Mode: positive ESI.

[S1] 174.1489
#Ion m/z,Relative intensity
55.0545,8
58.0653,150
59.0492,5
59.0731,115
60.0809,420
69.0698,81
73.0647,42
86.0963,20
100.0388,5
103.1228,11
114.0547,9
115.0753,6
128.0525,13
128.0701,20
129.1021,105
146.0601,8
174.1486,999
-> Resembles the [M+H]+ spectrum of Valine betaine (CC(C)C(C(=O)[O-])[N+](C)(C)C, m/z 160.1332); the precursor differs by +CH2. Formula C9H19NO2, [M+H]+. Probably one more CH2 (methylated form or homolog); the site is not known. The link is tentative. Observed at 1.3 min.

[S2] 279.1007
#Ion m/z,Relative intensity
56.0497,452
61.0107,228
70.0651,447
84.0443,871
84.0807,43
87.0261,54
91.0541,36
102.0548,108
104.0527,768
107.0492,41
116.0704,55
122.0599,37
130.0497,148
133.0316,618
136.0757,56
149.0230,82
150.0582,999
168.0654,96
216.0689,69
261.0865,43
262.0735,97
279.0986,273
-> [M+H]+, C10H18N2O5S, N(C(=O)CCC(N)C(=O)O)C(CCSC)C(=O)O, gamma-Glutamylmethionine [level 2]. Observed at 1.3 min.

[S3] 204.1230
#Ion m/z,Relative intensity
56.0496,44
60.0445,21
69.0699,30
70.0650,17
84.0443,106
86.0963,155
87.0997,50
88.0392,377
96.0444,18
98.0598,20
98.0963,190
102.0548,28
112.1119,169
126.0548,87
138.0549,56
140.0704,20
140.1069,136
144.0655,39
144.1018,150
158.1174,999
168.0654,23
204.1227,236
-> The ion is C9H18NO4+. Likely class: Carboxylic acids and derivatives. Confidence 1.00. Observed at 1.4 min.

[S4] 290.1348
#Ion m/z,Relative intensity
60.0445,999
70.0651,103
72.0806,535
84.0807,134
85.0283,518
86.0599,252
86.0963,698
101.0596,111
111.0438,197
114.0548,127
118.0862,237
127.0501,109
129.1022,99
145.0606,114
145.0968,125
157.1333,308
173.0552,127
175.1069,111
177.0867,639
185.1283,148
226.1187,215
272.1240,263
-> C11H20N3O6+; most likely C11H19N3O6 as [M+H]+. No structure assigned. Confidence 0.94. Observed at 1.4 min.
Ranked candidates for C11H19N3O6 [M+H]+: CC(=O)NC(C)C(=O)NC(CO)C(=O)NC(C)C(=O)O (in silico), p=22%; not listed, p=78%

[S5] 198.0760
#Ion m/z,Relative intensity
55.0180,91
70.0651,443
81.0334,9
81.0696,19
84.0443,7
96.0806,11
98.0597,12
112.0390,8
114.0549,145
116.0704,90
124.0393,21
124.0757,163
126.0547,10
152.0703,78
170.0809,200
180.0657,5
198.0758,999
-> The ion is C9H12NO4+. Confidence 1.00. Observed at 1.4 min.

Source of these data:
Organism or sample type: Mus musculus
Mass spectrometer: Q Exactive
Sample: extract: 70% methanol; material: cecum
Project: BAAT knockout mouse metabolome
